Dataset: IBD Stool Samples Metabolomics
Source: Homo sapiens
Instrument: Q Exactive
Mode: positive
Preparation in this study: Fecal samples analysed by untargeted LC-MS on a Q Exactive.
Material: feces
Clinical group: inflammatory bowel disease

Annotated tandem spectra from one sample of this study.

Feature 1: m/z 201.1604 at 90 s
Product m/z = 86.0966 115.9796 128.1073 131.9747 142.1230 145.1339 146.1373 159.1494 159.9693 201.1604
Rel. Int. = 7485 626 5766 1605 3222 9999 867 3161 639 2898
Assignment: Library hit: CCC(=O)NCCCCCNC(C)=O; C10H20N2O2; [M+H]+.
Annotated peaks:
- 201.1604 = C10H21N2O2+ precursor
- 159.1494 = C8H19N2O+ (loss of C2H2O)
- 145.1339 = C7H17N2O+ (*NCCCCCNC(C)=O)
- 142.1230 = C8H16NO+ (*CCCCCNC(=O)CC)
- 128.1073 = C7H14NO+ (loss of C3H7NO)
- 86.0966 = C5H12N+

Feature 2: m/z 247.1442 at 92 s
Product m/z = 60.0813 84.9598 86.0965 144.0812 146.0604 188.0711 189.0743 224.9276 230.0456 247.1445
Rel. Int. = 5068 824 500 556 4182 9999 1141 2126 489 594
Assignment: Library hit: Hypaphorine; C14H18N2O2; [M+H]+; c1cccc2[nH]cc(CC(C(=O)[O-])[N+](C)(C)C)c12. Isomers are not excluded. Compound class: Organic acids and derivatives > Carboxylic acids and derivatives.
Annotated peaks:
- 247.1445 = C14H19N2O2+ precursor
- 188.0711 = C11H10NO2+ (loss of C3H9N)
- 146.0604 = C9H8NO+
- 144.0812 = C10H10N+
- 60.0813 = C3H10N+ protonated trimethylamine

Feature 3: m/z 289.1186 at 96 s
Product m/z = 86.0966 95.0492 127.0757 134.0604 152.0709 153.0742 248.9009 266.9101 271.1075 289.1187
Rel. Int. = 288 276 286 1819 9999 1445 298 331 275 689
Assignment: C15H17N2O4+; most likely C15H16N2O4 as [M+H]+. No structure assigned.
Annotated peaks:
- 289.1187 = C15H17N2O4+ precursor
- 152.0709 = C8H10NO2+
- 134.0604 = C8H8NO+

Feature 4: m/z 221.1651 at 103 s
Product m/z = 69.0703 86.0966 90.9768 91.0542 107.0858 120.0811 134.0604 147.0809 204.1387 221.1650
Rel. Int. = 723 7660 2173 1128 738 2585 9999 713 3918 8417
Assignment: C13H21N2O+; most likely C13H20N2O as [M+H]+. No structure assigned.
Structure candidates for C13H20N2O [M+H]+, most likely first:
- N-(5-aminopentyl)-2-phenylacetamide, NCCCCCNC(=O)Cc1ccccc1 (in silico), p=0.14
- 4-(aminomethyl)-N-(2-methylbutyl)benzamide, CCC(C)CNC(=O)c1ccc(CN)cc1, p=0.11
- 6-amino-N-(4-methylphenyl)hexanamide, Cc1ccc(NC(=O)CCCCCN)cc1, p=0.05
- none of these, p=0.70
Annotated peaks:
- 221.1650 = C13H21N2O+ precursor
- 204.1387 = C13H18NO+ (loss of NH3)
- 147.0809 = C10H11O+ (loss of C3H10N2)
- 134.0604 = C8H8NO+ (loss of C5H13N)
- 120.0811 = C8H10N+
- 107.0858 = C8H11+
- 91.0542 = C7H7+
- 86.0966 = C5H12N+
- 69.0703 = C5H9+

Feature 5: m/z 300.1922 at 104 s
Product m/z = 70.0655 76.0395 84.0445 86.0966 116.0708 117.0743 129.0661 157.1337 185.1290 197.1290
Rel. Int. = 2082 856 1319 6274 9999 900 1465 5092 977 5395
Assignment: C14H26N3O4+; most likely C14H25N3O4 as [M+H]+. No structure assigned. Class: Carboxylic acids and derivatives.
Structure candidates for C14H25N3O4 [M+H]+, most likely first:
- Ala-Ile-Pro, CCC(C)C(NC(=O)C(C)N)C(=O)N1CCCC1C(=O)O, p=0.11
- Ala-Leu-Pro, CC(C)CC(NC(=O)C(C)N)C(=O)N1CCCC1C(=O)O, p=0.09
- none of these, p=0.80
Annotated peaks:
- 197.1290 = C10H17N2O2+
- 185.1290 = C9H17N2O2+
- 157.1337 = C8H17N2O+
- 129.0661 = C5H9N2O2+
- 116.0708 = C5H10NO2+
- 86.0966 = C5H12N+
- 84.0445 = C4H6NO+
- 76.0395 = C2H6NO2+
- 70.0655 = C4H8N+

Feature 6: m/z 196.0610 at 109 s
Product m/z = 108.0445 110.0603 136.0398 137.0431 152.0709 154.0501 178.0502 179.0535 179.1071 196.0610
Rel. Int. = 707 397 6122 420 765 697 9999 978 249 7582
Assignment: C9H10NO4+; most likely C9H9NO4 as [M+H]+. No structure assigned.
Annotated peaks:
- 196.0610 = C9H10NO4+ precursor
- 178.0502 = C9H8NO3+ (loss of H2O)
- 154.0501 = C7H8NO3+ (loss of C2H2O)
- 152.0709 = C8H10NO2+ (loss of CO2)
- 136.0398 = C7H6NO2+ (loss of C2H4O2)
- 108.0445 = C6H6NO+ (loss of C3H4O3)

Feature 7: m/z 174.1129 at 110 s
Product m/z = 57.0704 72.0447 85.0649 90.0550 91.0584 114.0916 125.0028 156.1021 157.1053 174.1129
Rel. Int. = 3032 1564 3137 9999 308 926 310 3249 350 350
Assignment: Ion formula C8H16NO3+; adduct and structure open. Class: Carboxylic acids and derivatives.
Annotated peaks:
- 174.1129 = C8H16NO3+ precursor
- 156.1021 = C8H14NO2+ (loss of H2O)
- 114.0916 = C6H12NO+ (loss of C2H4O2)
- 90.0550 = C3H8NO2+ (loss of C5H8O)
- 85.0649 = C5H9O+ (loss of C3H7NO2)
- 72.0447 = C3H6NO+
- 57.0704 = C4H9+

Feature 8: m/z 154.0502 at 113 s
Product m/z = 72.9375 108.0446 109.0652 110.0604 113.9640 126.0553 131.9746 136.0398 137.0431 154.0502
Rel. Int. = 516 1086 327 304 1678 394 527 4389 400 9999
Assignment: C7H8NO3+; most likely C7H7NO3 as [M+H]+. No structure assigned. Class: Benzene and substituted derivatives.
Structure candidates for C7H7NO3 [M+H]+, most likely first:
- 5-Aminosalicylic acid, Nc1ccc(O)c(C(=O)O)c1, p=0.31
- Iso-maleimycin, O=C1NC(=O)C2=C1CC(O)C2, p=0.06
- 2-Amino-5-hydroxybenzoic acid, Nc1ccc(O)cc1C(=O)O, p=0.06
- 3-Hydroxyanthranilic acid, Nc1c(O)cccc1C(=O)O, p=0.06
- none of these, p=0.51
Annotated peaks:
- 154.0502 = C7H8NO3+ precursor
- 136.0398 = C7H6NO2+ (loss of H2O)
- 126.0553 = C6H8NO2+ (loss of CO)
- 110.0604 = C6H8NO+ (loss of CO2)
- 108.0446 = C6H6NO+ (loss of CH2O2)

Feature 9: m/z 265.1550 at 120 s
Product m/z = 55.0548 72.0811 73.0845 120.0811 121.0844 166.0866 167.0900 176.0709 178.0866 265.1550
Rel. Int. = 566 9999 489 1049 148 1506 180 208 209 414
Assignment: Level 2: Valylphenylalanine | C14H20N2O3 | [M+H]+ | CC(C)C(N)C(O)=NC(Cc1ccccc1)C(=O)O. Belongs to Organic acids and derivatives / Carboxylic acids and derivatives.
Annotated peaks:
- 265.1550 = C14H21N2O3+ precursor
- 166.0866 = C9H12NO2+ (loss of C5H9NO)
- 120.0811 = C8H10N+ phenylalanine immonium
- 72.0811 = C4H10N+ (*C(N)C(C)C)
- 55.0548 = C4H7+

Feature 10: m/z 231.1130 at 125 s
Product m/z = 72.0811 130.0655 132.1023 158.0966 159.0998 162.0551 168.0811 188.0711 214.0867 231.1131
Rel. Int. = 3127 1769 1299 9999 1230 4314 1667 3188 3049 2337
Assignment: C13H14N2O2, [M+H]+: Tetrahydroharman-3-carboxylic acid or an isomer (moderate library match). CC1NC(C(=O)O)Cc2c1[nH]c1ccccc21. Belongs to Harmala alkaloids.
Annotated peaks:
- 231.1131 = C13H15N2O2+ precursor
- 214.0867 = C13H12NO2+ (loss of NH3)
- 188.0711 = C11H10NO2+ (loss of C2H5N)
- 168.0811 = C12H10N+ (loss of CH5NO2)
- 158.0966 = C11H12N+ (loss of C2H3NO2)
- 130.0655 = C9H8N+

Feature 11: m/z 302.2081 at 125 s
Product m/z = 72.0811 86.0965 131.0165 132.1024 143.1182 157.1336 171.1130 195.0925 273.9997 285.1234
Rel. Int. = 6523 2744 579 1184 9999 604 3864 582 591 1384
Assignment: C14H28N3O4+; most likely C14H27N3O4 as [M+H]+. No structure assigned.
Structure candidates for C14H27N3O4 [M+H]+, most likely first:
- Ala-Val-Ile, CCC(C)C(NC(=O)C(NC(=O)C(C)N)C(C)C)C(=O)O, p=0.17
- Ala-Val-Leu, CC(C)CC(NC(=O)C(NC(=O)C(C)N)C(C)C)C(=O)O, p=0.12
- none of these, p=0.71
Annotated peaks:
- 171.1130 = C8H15N2O2+
- 157.1336 = C8H17N2O+
- 143.1182 = C7H15N2O+
- 132.1024 = C6H14NO2+
- 86.0965 = C5H12N+
- 72.0811 = C4H10N+

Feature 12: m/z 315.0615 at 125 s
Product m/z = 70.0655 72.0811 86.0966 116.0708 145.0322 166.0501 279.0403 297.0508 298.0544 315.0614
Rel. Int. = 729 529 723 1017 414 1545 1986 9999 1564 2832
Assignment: C15H11N2O6+; most likely C15H10N2O6 as [M+H]+. No structure assigned.
Annotated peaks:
- 315.0614 = C15H11N2O6+ precursor
- 297.0508 = C15H9N2O5+ (loss of H2O)

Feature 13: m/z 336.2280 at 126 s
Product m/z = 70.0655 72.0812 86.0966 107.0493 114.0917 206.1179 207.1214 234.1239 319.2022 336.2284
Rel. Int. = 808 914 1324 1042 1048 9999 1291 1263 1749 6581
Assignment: C18H30N3O3+; most likely C18H29N3O3 as [M+H]+. No structure assigned.
Structure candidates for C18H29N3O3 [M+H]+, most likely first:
- CC(=O)NCCCCNCCCNC(=O)CCc1ccc(O)cc1 (in silico), p=0.15
- CC(=O)NCCCNCCCCNC(=O)CCc1ccc(O)cc1 (in silico), p=0.03
- none of these, p=0.82
Annotated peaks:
- 336.2284 = C18H30N3O3+ precursor
- 319.2022 = C18H27N2O3+ (loss of NH3)
- 234.1239 = C12H16N3O2+
- 206.1179 = C12H16NO2+
- 114.0917 = C6H12NO+
- 107.0493 = C7H7O+
- 86.0966 = C5H12N+
- 72.0812 = C4H10N+
- 70.0655 = C4H8N+

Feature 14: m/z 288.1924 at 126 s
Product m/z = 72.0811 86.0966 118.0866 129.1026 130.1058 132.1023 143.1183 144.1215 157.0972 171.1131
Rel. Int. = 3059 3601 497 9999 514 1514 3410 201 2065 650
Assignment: C13H26N3O4+; most likely C13H25N3O4 as [M+H]+. No structure assigned. Class: Carboxylic acids and derivatives.
Structure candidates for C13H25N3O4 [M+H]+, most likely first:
- Gly-Val-Leu, CC(C)CC(NC(=O)C(NC(=O)CN)C(C)C)C(=O)O, p=0.32
- Gly-Val-Ile, CCC(C)C(NC(=O)C(NC(=O)CN)C(C)C)C(=O)O, p=0.07
- none of these, p=0.61
Annotated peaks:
- 171.1131 = C8H15N2O2+
- 157.0972 = C7H13N2O2+
- 143.1183 = C7H15N2O+
- 132.1023 = C6H14NO2+
- 129.1026 = C6H13N2O+
- 118.0866 = C5H12NO2+
- 86.0966 = C5H12N+
- 72.0811 = C4H10N+

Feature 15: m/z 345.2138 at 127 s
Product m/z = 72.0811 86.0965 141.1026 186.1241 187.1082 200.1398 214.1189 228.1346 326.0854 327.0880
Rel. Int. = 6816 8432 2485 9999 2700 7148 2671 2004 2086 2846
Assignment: C15H29N4O5+; most likely C15H28N4O5 as [M+H]+. No structure assigned.
Annotated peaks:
- 228.1346 = C10H18N3O3+
- 214.1189 = C9H16N3O3+
- 200.1398 = C9H18N3O2+
- 187.1082 = C8H15N2O3+
- 186.1241 = C8H16N3O2+
- 141.1026 = C7H13N2O+
- 86.0965 = C5H12N+
- 72.0811 = C4H10N+

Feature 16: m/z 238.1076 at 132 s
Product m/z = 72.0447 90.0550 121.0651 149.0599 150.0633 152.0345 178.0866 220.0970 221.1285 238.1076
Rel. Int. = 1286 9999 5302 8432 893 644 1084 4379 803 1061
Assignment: Ion formula C12H16NO4+; adduct and structure open. Class: Carboxylic acids and derivatives.
Annotated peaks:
- 238.1076 = C12H16NO4+ precursor
- 220.0970 = C12H14NO3+ (loss of H2O)
- 178.0866 = C10H12NO2+ (loss of C2H4O2)
- 152.0345 = C7H6NO3+ (loss of C5H10O)
- 149.0599 = C9H9O2+ (loss of C3H7NO2)
- 121.0651 = C8H9O+
- 90.0550 = C3H8NO2+
- 72.0447 = C3H6NO+

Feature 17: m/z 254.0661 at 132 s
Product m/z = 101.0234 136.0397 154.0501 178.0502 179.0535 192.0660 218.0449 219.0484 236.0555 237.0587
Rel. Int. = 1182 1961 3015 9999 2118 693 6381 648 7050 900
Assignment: Ion formula C11H12NO6+; adduct and structure open. Class: Benzene and substituted derivatives.
Annotated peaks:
- 236.0555 = C11H10NO5+ (loss of H2O)
- 218.0449 = C11H8NO4+ (loss of 2 H2O)
- 192.0660 = C10H10NO3+ (loss of CH2O3)
- 178.0502 = C9H8NO3+ (loss of C2H4O3)
- 154.0501 = C7H8NO3+
- 136.0397 = C7H6NO2+
- 101.0234 = C4H5O3+

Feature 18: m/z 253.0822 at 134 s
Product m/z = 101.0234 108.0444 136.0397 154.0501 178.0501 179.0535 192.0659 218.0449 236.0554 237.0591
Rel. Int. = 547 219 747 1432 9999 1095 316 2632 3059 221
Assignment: C11H13N2O5+; most likely C11H12N2O5 as [M+H]+. No structure assigned.
Annotated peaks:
- 236.0554 = C11H10NO5+ (loss of NH3)
- 218.0449 = C11H8NO4+ (loss of H2O + NH3)
- 178.0501 = C9H8NO3+ (loss of C2H5NO2)
- 154.0501 = C7H8NO3+ (loss of C4H5NO2)
- 136.0397 = C7H6NO2+
- 101.0234 = C4H5O3+

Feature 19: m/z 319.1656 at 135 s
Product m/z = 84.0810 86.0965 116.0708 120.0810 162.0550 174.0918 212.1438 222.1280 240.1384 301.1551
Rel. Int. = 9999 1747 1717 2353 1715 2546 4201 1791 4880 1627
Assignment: C17H23N2O4+; most likely C17H22N2O4 as [M+H]+. No structure assigned.
Annotated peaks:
- 301.1551 = C17H21N2O3+ (loss of H2O)
- 240.1384 = C16H18NO+ (loss of CH5NO3)
- 222.1280 = C16H16N+ (loss of CH7NO4)
- 212.1438 = C15H18N+
- 174.0918 = C11H12NO+
- 162.0550 = C9H8NO2+
- 120.0810 = C8H10N+
- 116.0708 = C5H10NO2+
- 86.0965 = C5H12N+
- 84.0810 = C5H10N+

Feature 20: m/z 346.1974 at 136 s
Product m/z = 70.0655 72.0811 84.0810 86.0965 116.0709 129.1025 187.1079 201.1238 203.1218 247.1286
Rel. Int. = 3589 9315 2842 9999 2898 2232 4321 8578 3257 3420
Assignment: C15H28N3O6+; most likely C15H27N3O6 as [M+H]+. No structure assigned.
Annotated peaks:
- 247.1286 = C10H19N2O5+ (loss of C5H9NO)
- 201.1238 = C9H17N2O3+
- 187.1079 = C8H15N2O3+
- 129.1025 = C6H13N2O+
- 116.0709 = C5H10NO2+
- 86.0965 = C5H12N+
- 84.0810 = C5H10N+
- 72.0811 = C4H10N+
- 70.0655 = C4H8N+

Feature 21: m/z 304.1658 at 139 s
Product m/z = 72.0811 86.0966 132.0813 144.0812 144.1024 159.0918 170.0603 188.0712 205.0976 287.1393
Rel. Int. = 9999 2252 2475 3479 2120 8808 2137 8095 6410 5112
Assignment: Level 3: C16H21N3O3 | [M+H]+ | Val-trp or isomer | CC(C)C(N)C(=O)NC(Cc1c[nH]c2ccccc12)C(=O)O. Compound class: Organic acids and derivatives > Carboxylic acids and derivatives.
Annotated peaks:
- 287.1393 = C16H19N2O3+ (loss of NH3)
- 205.0976 = C11H13N2O2+ (loss of C5H9NO)
- 188.0712 = C11H10NO2+
- 170.0603 = C11H8NO+
- 159.0918 = C10H11N2+
- 144.1024 = C7H14NO2+
- 144.0812 = C10H10N+
- 132.0813 = C9H10N+
- 86.0966 = C5H12N+
- 72.0811 = C4H10N+

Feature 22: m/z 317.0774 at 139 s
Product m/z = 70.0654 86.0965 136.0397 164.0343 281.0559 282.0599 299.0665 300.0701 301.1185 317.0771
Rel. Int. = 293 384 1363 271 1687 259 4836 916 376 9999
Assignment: C15H13N2O6+; most likely C15H12N2O6 as [M+H]+. No structure assigned. Class: Benzene and substituted derivatives.
Annotated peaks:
- 317.0771 = C15H13N2O6+ precursor
- 299.0665 = C15H11N2O5+ (loss of H2O)
- 281.0559 = C15H9N2O4+ (loss of 2 H2O)
- 164.0343 = C8H6NO3+
- 136.0397 = C7H6NO2+

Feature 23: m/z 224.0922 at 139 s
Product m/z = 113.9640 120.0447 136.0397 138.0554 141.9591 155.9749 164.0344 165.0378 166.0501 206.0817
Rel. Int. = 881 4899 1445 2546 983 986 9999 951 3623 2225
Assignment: C11H14NO4+; most likely C11H13NO4 as [M+H]+. No structure assigned.
Annotated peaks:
- 206.0817 = C11H12NO3+ (loss of H2O)
- 166.0501 = C8H8NO3+ (loss of C3H6O)
- 164.0344 = C8H6NO3+ (loss of C3H8O)
- 138.0554 = C7H8NO2+ (loss of C4H6O2)
- 136.0397 = C7H6NO2+ (loss of C4H8O2)
- 120.0447 = C7H6NO+

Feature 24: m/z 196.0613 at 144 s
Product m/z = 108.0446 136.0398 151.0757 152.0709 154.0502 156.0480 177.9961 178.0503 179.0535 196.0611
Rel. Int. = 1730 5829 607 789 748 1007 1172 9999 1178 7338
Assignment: [M+H]+ of C9H9NO4. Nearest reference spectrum N-Acetyl Mesalazine, CC(=O)Nc1ccc(O)c(C(=O)O)c1; the fit is partial, so an isomer is as likely. (Benzene and substituted derivatives).
Annotated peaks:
- 196.0611 = C9H10NO4+ precursor
- 178.0503 = C9H8NO3+ (loss of H2O)
- 154.0502 = C7H8NO3+ (loss of C2H2O)
- 152.0709 = C8H10NO2+ (loss of CO2)
- 136.0398 = C7H6NO2+ (loss of C2H4O2)
- 108.0446 = C6H6NO+ (loss of C3H4O3)

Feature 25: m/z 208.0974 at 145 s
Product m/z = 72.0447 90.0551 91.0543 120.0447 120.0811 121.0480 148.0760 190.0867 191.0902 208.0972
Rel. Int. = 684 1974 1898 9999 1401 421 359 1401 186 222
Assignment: C11H14NO3+; most likely C11H13NO3 as [M+H]+. No structure assigned.
Structure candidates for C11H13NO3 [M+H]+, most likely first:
- phenylacetyl-beta-alanine, O=C(O)CCNC(=O)Cc1ccccc1, p=0.14
- none of these, p=0.86
Annotated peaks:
- 208.0972 = C11H14NO3+ precursor
- 190.0867 = C11H12NO2+ (loss of H2O)
- 120.0811 = C8H10N+ (loss of C3H4O3)
- 120.0447 = C7H6NO+ (loss of C4H8O2)
- 91.0543 = C7H7+
- 90.0551 = C3H8NO2+
- 72.0447 = C3H6NO+

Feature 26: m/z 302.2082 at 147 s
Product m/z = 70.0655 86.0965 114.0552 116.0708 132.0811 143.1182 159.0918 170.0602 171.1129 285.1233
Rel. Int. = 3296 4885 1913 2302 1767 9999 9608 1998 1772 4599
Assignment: C14H28N3O4+; most likely C14H27N3O4 as [M+H]+. No structure assigned.
Annotated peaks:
- 171.1129 = C8H15N2O2+
- 159.0918 = C10H11N2+
- 143.1182 = C7H15N2O+
- 132.0811 = C9H10N+
- 116.0708 = C5H10NO2+
- 114.0552 = C5H8NO2+
- 86.0965 = C5H12N+
- 70.0655 = C4H8N+

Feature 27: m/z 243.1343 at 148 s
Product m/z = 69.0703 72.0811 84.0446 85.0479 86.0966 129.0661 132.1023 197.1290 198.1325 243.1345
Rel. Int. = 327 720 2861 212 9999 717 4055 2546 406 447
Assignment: Level 3: related to the [M+H]+ ion of Pyroglutamylvaline, CC(C)C(NC(=O)C1CCC(=O)N1)C(=O)O, with +CH2 (+14.0157 Da). So [M+H]+ of C11H18N2O4. Most simply one more CH2 (methylated form or homolog), position undetermined. The link is tentative.
Annotated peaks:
- 243.1345 = C11H19N2O4+ precursor
- 197.1290 = C10H17N2O2+ (loss of CH2O2)
- 132.1023 = C6H14NO2+
- 129.0661 = C5H9N2O2+
- 86.0966 = C5H12N+
- 84.0446 = C4H6NO+
- 72.0811 = C4H10N+
- 69.0703 = C5H9+

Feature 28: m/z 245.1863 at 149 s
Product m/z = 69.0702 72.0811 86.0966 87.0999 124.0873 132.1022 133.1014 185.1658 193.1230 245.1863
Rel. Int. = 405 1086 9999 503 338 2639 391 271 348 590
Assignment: C12H25N2O3+; most likely C12H24N2O3 as [M+H]+. No structure assigned. Class: Carboxylic acids and derivatives.
Structure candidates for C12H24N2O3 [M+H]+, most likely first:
- Isoleucylisoleucine, CCC(C)C(N)C(=O)NC(C(=O)O)C(C)CC, p=0.06
- Leucylleucine, CC(C)CC(N)C(=O)NC(CC(C)C)C(=O)O, p=0.05
- H-Leu-Ile-OH, CCC(C)C(NC(=O)C(N)CC(C)C)C(=O)O, p=0.05
- H-Ile-Leu-OH, CCC(C)C(N)C(=O)NC(CC(C)C)C(=O)O, p=0.04
- none of these, p=0.80
Annotated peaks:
- 245.1863 = C12H25N2O3+ precursor
- 132.1022 = C6H14NO2+
- 86.0966 = C5H12N+
- 72.0811 = C4H10N+
- 69.0702 = C5H9+

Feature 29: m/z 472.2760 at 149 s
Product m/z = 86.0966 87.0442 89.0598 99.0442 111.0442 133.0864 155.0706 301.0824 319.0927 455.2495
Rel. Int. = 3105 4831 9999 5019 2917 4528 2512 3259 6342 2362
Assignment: Ion formula C20H42NO11+; adduct and structure open.
Annotated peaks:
- 455.2495 = C20H39O11+ (loss of NH3)
- 155.0706 = C8H11O3+
- 133.0864 = C6H13O3+
- 111.0442 = C6H7O2+
- 99.0442 = C5H7O2+
- 89.0598 = C4H9O2+
- 87.0442 = C4H7O2+

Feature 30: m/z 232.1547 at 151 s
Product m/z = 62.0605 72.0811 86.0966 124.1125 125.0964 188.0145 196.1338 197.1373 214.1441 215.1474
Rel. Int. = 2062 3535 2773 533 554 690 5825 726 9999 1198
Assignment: Ion formula C11H22NO4+; adduct and structure open.
Annotated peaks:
- 214.1441 = C11H20NO3+ (loss of H2O)
- 196.1338 = C11H18NO2+ (loss of 2 H2O)
- 125.0964 = C8H13O+
- 124.1125 = C8H14N+
- 86.0966 = C5H12N+
- 72.0811 = C4H10N+
- 62.0605 = C2H8NO+

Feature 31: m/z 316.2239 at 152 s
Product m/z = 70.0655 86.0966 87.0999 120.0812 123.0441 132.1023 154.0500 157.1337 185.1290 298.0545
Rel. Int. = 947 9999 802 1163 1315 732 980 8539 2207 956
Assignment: C15H30N3O4+; most likely C15H29N3O4 as [M+H]+. No structure assigned.
Structure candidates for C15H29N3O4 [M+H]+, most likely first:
- Ala-Ile-Ile, CCC(C)C(NC(=O)C(NC(=O)C(C)N)C(C)CC)C(=O)O, p=0.08
- Ala-Ile-Leu, CCC(C)C(NC(=O)C(C)N)C(=O)NC(CC(C)C)C(=O)O, p=0.06
- Ala-Leu-Ile, CCC(C)C(NC(=O)C(CC(C)C)NC(=O)C(C)N)C(=O)O, p=0.05
- Ala-Leu-Leu, CC(C)CC(NC(=O)C(CC(C)C)NC(=O)C(C)N)C(=O)O, p=0.03
- none of these, p=0.78
Annotated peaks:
- 185.1290 = C9H17N2O2+
- 157.1337 = C8H17N2O+
- 154.0500 = C7H8NO3+
- 132.1023 = C6H14NO2+
- 123.0441 = C7H7O2+
- 120.0812 = C8H10N+
- 86.0966 = C5H12N+
- 70.0655 = C4H8N+

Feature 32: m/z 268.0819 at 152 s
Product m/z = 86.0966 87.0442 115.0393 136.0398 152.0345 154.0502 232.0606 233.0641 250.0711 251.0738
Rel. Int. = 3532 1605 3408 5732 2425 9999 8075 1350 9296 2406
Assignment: C12H14NO6+; most likely C12H13NO6 as [M+H]+. No structure assigned. Class: Benzene and substituted derivatives.
Annotated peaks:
- 250.0711 = C12H12NO5+ (loss of H2O)
- 232.0606 = C12H10NO4+ (loss of 2 H2O)
- 154.0502 = C7H8NO3+
- 152.0345 = C7H6NO3+
- 136.0398 = C7H6NO2+
- 115.0393 = C5H7O3+
- 87.0442 = C4H7O2+

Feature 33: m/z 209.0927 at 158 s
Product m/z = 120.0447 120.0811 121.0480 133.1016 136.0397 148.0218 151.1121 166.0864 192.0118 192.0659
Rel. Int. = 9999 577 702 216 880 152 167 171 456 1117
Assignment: Ion formula C10H13N2O3+; adduct and structure open.
Structure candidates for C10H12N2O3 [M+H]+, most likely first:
- 2-[(4-aminobenzoyl)amino]propanoic acid, CC(NC(=O)c1ccc(N)cc1)C(=O)O, p=0.08
- 4-Aminobenzoyl-(beta)-alanine, Nc1ccc(C(=O)NCCC(=O)O)cc1, p=0.08
- none of these, p=0.84
Annotated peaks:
- 192.0659 = C10H10NO3+ (loss of NH3)
- 136.0397 = C7H6NO2+ (loss of C3H7NO)
- 120.0811 = C8H10N+ (loss of C2H3NO3)
- 120.0447 = C7H6NO+ (loss of C3H7NO2)

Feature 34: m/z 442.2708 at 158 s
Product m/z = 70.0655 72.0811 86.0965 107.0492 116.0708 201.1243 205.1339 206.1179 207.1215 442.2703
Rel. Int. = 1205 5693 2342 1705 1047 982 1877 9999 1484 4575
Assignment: C25H36N3O4+; most likely C25H35N3O4 as [M+H]+. No structure assigned. Class: Phenols.
Structure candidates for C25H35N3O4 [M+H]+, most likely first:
- NCCCCN(CCCNC(=O)CCc1ccc(O)cc1)C(=O)CCc1ccc(O)cc1 (in silico), p=0.17
- O=C(CCc1ccc(O)cc1)NCCCCNCCCNC(=O)CCc1ccc(O)cc1 (in silico), p=0.03
- none of these, p=0.80
Annotated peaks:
- 442.2703 = C25H36N3O4+ precursor
- 206.1179 = C12H16NO2+
- 205.1339 = C12H17N2O+
- 201.1243 = C9H17N2O3+
- 116.0708 = C5H10NO2+
- 107.0492 = C7H7O+
- 86.0965 = C5H12N+
- 72.0811 = C4H10N+
- 70.0655 = C4H8N+

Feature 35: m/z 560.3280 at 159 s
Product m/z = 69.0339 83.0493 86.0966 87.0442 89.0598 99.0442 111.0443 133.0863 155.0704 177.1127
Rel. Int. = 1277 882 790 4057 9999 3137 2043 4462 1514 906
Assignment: C24H50NO13+; most likely C24H46O13 as [M+NH4]+. No structure assigned.
Annotated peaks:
- 177.1127 = C8H17O4+
- 155.0704 = C8H11O3+
- 133.0863 = C6H13O3+
- 111.0443 = C6H7O2+
- 99.0442 = C5H7O2+
- 89.0598 = C4H9O2+
- 87.0442 = C4H7O2+
- 83.0493 = C5H7O+
- 69.0339 = C4H5O+

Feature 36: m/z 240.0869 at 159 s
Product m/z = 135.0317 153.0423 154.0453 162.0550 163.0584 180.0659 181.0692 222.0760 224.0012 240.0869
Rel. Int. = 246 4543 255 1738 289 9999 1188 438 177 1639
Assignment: C11H14NO5+; most likely C11H13NO5 as [M+H]+. No structure assigned. Class: Carboxylic acids and derivatives.
Structure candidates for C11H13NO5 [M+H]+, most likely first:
- COC(=O)C(C)Nc1cc(C(=O)O)ccc1O (in silico), p=0.20
- none of these, p=0.80
Annotated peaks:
- 240.0869 = C11H14NO5+ precursor
- 222.0760 = C11H12NO4+ (loss of H2O)
- 180.0659 = C9H10NO3+ (loss of C2H4O2)
- 162.0550 = C9H8NO2+ (loss of C2H6O3)
- 153.0423 = C7H7NO3+•

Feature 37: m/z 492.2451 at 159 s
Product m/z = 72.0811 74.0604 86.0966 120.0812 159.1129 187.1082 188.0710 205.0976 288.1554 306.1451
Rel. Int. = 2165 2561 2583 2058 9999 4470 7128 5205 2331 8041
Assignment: C23H34N5O7+; most likely C23H33N5O7 as [M+H]+. No structure assigned.
Structure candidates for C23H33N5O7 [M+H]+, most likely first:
- CC(C)C(NC(=O)C(N)CO)C(=O)NC(C(=O)NC(Cc1c[nH]c2ccccc12)C(=O)O)C(C)O (in silico), p=0.21
- none of these, p=0.79
Annotated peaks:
- 306.1451 = C15H20N3O4+
- 288.1554 = C12H22N3O5+
- 205.0976 = C11H13N2O2+
- 188.0710 = C11H10NO2+
- 187.1082 = C8H15N2O3+
- 159.1129 = C7H15N2O2+
- 120.0812 = C8H10N+
- 86.0966 = C5H12N+
- 74.0604 = C3H8NO+
- 72.0811 = C4H10N+

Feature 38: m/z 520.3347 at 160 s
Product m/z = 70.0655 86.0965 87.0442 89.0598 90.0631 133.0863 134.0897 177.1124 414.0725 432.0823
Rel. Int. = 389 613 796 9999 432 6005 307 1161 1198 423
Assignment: Ion formula C22H50NO12+; adduct and structure open. Class: Organooxygen compounds.
Annotated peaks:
- 177.1124 = C8H17O4+
- 133.0863 = C6H13O3+
- 89.0598 = C4H9O2+
- 87.0442 = C4H7O2+
